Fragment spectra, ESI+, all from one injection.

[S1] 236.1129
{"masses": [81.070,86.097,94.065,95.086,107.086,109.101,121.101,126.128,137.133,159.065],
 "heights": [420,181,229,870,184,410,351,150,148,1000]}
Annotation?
Ion formula probably C9H18NO6+. tR 175 s.
Peak assignments: 159.065 C7H11O4+ (C2H7NO2 lost); 109.101 C8H13+ (CH5NO6 lost); 107.086 C8H11+ (CH7NO6 lost); 95.086 C7H11+ (C2H7NO6 lost); 94.065 C6H8N+ (C3H10O6 lost); 86.097 C5H12N+ (C4H6O6 lost); 81.070 C6H9+ (C3H9NO6 lost)
Candidates for C9H14O6 [M+NH4]+, with the chance of each: triacetin, CC(=O)OCC(COC(C)=O)OC(C)=O, p=0.30; none of these, p=0.70

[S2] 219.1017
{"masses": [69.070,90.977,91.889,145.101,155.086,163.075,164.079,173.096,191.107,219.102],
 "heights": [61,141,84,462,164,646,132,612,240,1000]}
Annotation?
Composition C13H15O3+; not identified further. tR 211 s.
Peak assignments: 219.102 C13H15O3+ precursor; 191.107 C12H15O2+ (CO lost); 173.096 C12H13O+ (CH2O2 lost); 163.075 C10H11O2+ (C3H4O lost); 155.086 C12H11+ (CH2O2 + H2O lost); 145.101 C11H13+ (C2H2O3 lost); 69.070 C5H9+ (C8H6O3 lost)

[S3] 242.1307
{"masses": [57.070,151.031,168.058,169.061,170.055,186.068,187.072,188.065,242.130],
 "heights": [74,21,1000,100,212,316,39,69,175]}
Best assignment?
threo-Dihydrobupropion, CC(NC(C)(C)C)C(O)c1cccc(Cl)c1; C13H20ClNO, [M+H]+. No standard was run. tR 178 s.
Peak assignments: 242.130 C13H21ClNO+ precursor; 186.068 C9H13ClNO+ (*NC(C)C(O)c1cccc(Cl)c1); 168.058 C9H11ClN+ (C4H10O lost); 57.070 C4H9+ (*C(C)(C)C)
Candidates for C13H20ClNO [M+H]+, with the chance of each: threo-Dihydrobupropion, CC(NC(C)(C)C)C(O)c1cccc(Cl)c1, p=0.96; none of these, p=0.04

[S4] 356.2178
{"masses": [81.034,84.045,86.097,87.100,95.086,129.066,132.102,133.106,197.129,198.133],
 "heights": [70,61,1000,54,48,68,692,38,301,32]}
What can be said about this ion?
Composition C17H30N3O5+; not identified further. tR 204 s.
Peak assignments: 197.129 C10H17N2O2+ (C7H13NO3 lost); 132.102 C6H14NO2+; 129.066 C5H9N2O2+; 95.086 C7H11+; 86.097 C5H12N+; 84.045 C4H6NO+; 81.034 C5H5O+

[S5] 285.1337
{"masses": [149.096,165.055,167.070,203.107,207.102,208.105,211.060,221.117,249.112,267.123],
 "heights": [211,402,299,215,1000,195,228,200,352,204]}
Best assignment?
Likely formula C14H20O6 ([M+H]+, ion C14H21O6+). tR 197 s.
Peak assignments: 267.123 C14H19O5+ (H2O lost); 249.112 C14H17O4+ (2 H2O lost); 221.117 C13H17O3+ (CH2O2 + H2O lost); 211.060 C10H11O5+ (C4H10O lost); 207.102 C12H15O3+ (C2H6O3 lost); 203.107 C13H15O2+ (CH6O4 lost); 167.070 C9H11O3+ (C5H10O3 lost); 165.055 C9H9O3+ (C5H12O3 lost); 149.096 C10H13O+ (C4H8O5 lost)
Candidates for C14H20O6 [M+H]+, with the chance of each: Cc1c(CCCC(C)O)oc(CCC(=O)O)c1C(=O)O, p=0.21; none of these, p=0.79

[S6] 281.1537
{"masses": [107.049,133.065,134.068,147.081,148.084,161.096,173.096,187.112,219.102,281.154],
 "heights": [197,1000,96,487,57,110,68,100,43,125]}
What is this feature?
Composition C19H21O2+; not identified further. tR 213 s.
Peak assignments: 281.154 C19H21O2+ precursor; 187.112 C13H15O+ (C6H6O lost); 173.096 C12H13O+ (C7H8O lost); 161.096 C11H13O+ (C8H8O lost); 147.081 C10H11O+ (C9H10O lost); 133.065 C9H9O+ (C10H12O lost); 107.049 C7H7O+ (C12H14O lost)

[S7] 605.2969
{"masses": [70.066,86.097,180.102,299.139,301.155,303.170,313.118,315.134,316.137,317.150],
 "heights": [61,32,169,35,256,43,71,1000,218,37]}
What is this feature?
Composition C33H41N4O7+; not identified further. tR 211 s.
Peak assignments: 315.134 C17H19N2O4+; 313.118 C17H17N2O4+; 303.170 C17H23N2O3+; 301.155 C17H21N2O3+; 180.102 C10H14NO2+; 70.066 C4H8N+

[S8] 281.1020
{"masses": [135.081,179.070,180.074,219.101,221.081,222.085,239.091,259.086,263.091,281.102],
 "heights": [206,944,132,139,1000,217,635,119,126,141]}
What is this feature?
Likely formula C14H16O6 ([M+H]+, ion C14H17O6+). tR 197 s.
Peak assignments: 281.102 C14H17O6+ precursor; 263.091 C14H15O5+ (H2O lost); 239.091 C12H15O5+ (C2H2O lost); 221.081 C12H13O4+ (C2H4O2 lost); 219.101 C13H15O3+ (CH2O3 lost); 179.070 C10H11O3+ (C4H6O3 lost); 135.081 C9H11O+ (C5H6O5 lost)

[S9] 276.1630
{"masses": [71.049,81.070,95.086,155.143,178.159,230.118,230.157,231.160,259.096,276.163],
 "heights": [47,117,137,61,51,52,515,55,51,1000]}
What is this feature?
Likely formula C13H25NO3S ([M+H]+, ion C13H26NO3S+). tR 188 s.
Peak assignments: 276.163 C13H26NO3S+ precursor; 230.157 C12H24NOS+ (CH2O2 lost); 178.159 C12H20N+ (CH6O3S lost); 155.143 C10H19O+ (C3H7NO2S lost); 95.086 C7H11+ (C6H15NO3S lost); 81.070 C6H9+ (C7H17NO3S lost); 71.049 C4H7O+

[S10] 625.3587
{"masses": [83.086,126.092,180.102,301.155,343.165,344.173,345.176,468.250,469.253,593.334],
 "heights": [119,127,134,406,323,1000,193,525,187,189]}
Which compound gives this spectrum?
Likely formula C34H48N4O7 ([M+H]+, ion C34H49N4O7+). tR 202 s.
Peak assignments: 593.334 C33H45N4O6+ (CH4O lost); 468.250 C26H34N3O5+ (C8H15NO2 lost); 344.173 C19H24N2O4+•; 343.165 C19H23N2O4+; 301.155 C17H21N2O3+; 180.102 C10H14NO2+; 126.092 C7H12NO+; 83.086 C6H11+

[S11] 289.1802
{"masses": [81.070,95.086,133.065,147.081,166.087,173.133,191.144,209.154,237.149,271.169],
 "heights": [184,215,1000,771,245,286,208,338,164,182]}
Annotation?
Composition C18H25O3+; not identified further. tR 214 s.
Peak assignments: 271.169 C18H23O2+ (H2O lost); 237.149 C14H21O3+ (C4H4 lost); 209.154 C13H21O2+ (C5H4O lost); 191.144 C13H19O+ (C5H6O2 lost); 173.133 C13H17+ (C5H8O3 lost); 147.081 C10H11O+ (C8H14O2 lost); 133.065 C9H9O+ (C9H16O2 lost); 95.086 C7H11+ (C11H14O3 lost); 81.070 C6H9+

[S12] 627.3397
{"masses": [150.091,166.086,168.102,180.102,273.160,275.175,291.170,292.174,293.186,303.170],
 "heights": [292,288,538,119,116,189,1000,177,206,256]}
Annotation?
Likely formula C33H46N4O8 ([M+H]+, ion C33H47N4O8+). Class: Tetrapyrroles and derivatives. tR 219 s.
Peak assignments: 303.170 C17H23N2O3+; 293.186 C16H25N2O3+; 291.170 C16H23N2O3+; 275.175 C16H23N2O2+; 273.160 C16H21N2O2+; 180.102 C10H14NO2+; 168.102 C9H14NO2+; 166.086 C9H12NO2+; 150.091 C9H12NO+

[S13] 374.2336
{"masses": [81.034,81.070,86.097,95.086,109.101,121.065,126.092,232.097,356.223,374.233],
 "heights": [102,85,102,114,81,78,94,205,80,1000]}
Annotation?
Ion formula probably C22H32NO4+. tR 214 s.
Peak assignments: 374.233 C22H32NO4+ precursor; 356.223 C22H30NO3+ (H2O lost); 232.097 C13H14NO3+ (C9H18O lost); 126.092 C7H12NO+; 121.065 C8H9O+; 109.101 C8H13+; 95.086 C7H11+; 86.097 C5H12N+; 81.070 C6H9+; 81.034 C5H5O+

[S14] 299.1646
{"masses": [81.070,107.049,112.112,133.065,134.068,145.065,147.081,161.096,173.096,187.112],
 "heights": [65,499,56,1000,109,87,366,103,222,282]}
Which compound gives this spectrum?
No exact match. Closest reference: Enterodiol, OCC(Cc1cccc(O)c1)C(CO)Cc1cccc(O)c1 ([M+H-H2O]+ 285.1485), shifted by +14.0157 (+CH2). Ion formula C19H23O3+. Treat the relationship as a lead only. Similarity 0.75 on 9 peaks. tR 213 s.
Peak assignments: 187.112 C13H15O+ (C6H8O2 lost); 173.096 C12H13O+ (C7H10O2 lost); 161.096 C11H13O+ (C8H10O2 lost); 147.081 C10H11O+ (C9H12O2 lost); 145.065 C10H9O+ (C9H14O2 lost); 133.065 C9H9O+ (C10H14O2 lost); 107.049 C7H7O+ (C12H16O2 lost)

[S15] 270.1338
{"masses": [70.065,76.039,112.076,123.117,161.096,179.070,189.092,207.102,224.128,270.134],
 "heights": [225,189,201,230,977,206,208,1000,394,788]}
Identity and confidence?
Ion formula probably C13H20NO5+. tR 178 s.
Peak assignments: 270.134 C13H20NO5+ precursor; 224.128 C12H18NO3+ (CH2O2 lost); 207.102 C12H15O3+ (CH5NO2 lost); 189.092 C12H13O2+ (CH7NO3 lost); 179.070 C10H11O3+ (C3H9NO2 lost); 161.096 C11H13O+ (C2H7NO4 lost); 123.117 C9H15+ (C4H5NO5 lost); 112.076 C6H10NO+ (C7H10O4 lost); 76.039 C2H6NO2+ (C11H14O3 lost); 70.065 C4H8N+

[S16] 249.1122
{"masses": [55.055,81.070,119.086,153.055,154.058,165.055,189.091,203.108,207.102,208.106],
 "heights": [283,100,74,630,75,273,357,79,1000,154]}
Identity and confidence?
Composition C14H17O4+; not identified further. tR 196 s.
Peak assignments: 207.102 C12H15O3+ (C2H2O lost); 203.108 C13H15O2+ (CH2O2 lost); 189.091 C12H13O2+ (C2H4O2 lost); 165.055 C9H9O3+ (C5H8O lost); 153.055 C8H9O3+ (C6H8O lost); 119.086 C9H11+ (C5H6O4 lost); 81.070 C6H9+ (C8H8O4 lost); 55.055 C4H7+ (C10H10O4 lost)

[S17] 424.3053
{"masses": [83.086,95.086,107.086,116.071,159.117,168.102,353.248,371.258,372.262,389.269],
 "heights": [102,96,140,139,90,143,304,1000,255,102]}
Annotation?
Likely formula C24H38O5 ([M+NH4]+, ion C24H42NO5+). Class: Steroids and steroid derivatives. tR 223 s.
Peak assignments: 389.269 C24H37O4+ (H2O + NH3 lost); 371.258 C24H35O3+ (2 H2O + NH3 lost); 353.248 C24H33O2+ (H9NO3 lost); 168.102 C9H14NO2+; 159.117 C12H15+; 107.086 C8H11+; 95.086 C7H11+; 83.086 C6H11+
Candidates for C24H38O5 [M+NH4]+, with the chance of each: 3beta,7alpha,12alpha-Trihydroxychol-5-en-24-oic Acid, CC(CCC(=O)O)C1CCC2C3C(O)C=C4CC(O)CCC4(C)C3CC(O)C12C, p=0.20; none of these, p=0.80

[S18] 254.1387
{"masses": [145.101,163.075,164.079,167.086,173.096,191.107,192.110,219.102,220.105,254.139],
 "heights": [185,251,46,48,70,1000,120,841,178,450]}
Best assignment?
Ibuprofen carboxy acid, CC(Cc1ccc(C(C)C(=O)O)cc1)C(=O)O; C13H16O4, [M+NH4]+. No standard was run. tR 209 s.
Peak assignments: 254.139 C13H20NO4+ precursor; 219.102 C13H15O3+ (H2O + NH3 lost); 191.107 C12H15O2+ (CH5NO2 lost); 173.096 C12H13O+ (CH7NO3 lost); 163.075 C10H11O2+ (C3H9NO2 lost); 145.101 C11H13+ (C2H7NO4 lost)
Candidates for C13H16O4 [M+NH4]+, with the chance of each: Ibuprofen carboxy acid, CC(Cc1ccc(C(C)C(=O)O)cc1)C(=O)O, p=0.92; none of these, p=0.08

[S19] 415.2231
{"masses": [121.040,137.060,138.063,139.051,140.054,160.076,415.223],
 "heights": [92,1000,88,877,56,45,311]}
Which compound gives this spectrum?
Ion formula probably C23H31N2O5+. tR 221 s.
Peak assignments: 415.223 C23H31N2O5+ precursor; 160.076 C10H10NO+; 139.051 C6H7N2O2+; 137.060 C8H9O2+; 121.040 C6H5N2O+

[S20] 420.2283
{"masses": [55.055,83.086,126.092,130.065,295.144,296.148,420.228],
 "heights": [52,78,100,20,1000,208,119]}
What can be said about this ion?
Likely formula C25H29N3O3 ([M+H]+, ion C25H30N3O3+). tR 200 s.
Peak assignments: 420.228 C25H30N3O3+ precursor; 295.144 C18H19N2O2+ (C7H11NO lost); 126.092 C7H12NO+; 83.086 C6H11+; 55.055 C4H7+

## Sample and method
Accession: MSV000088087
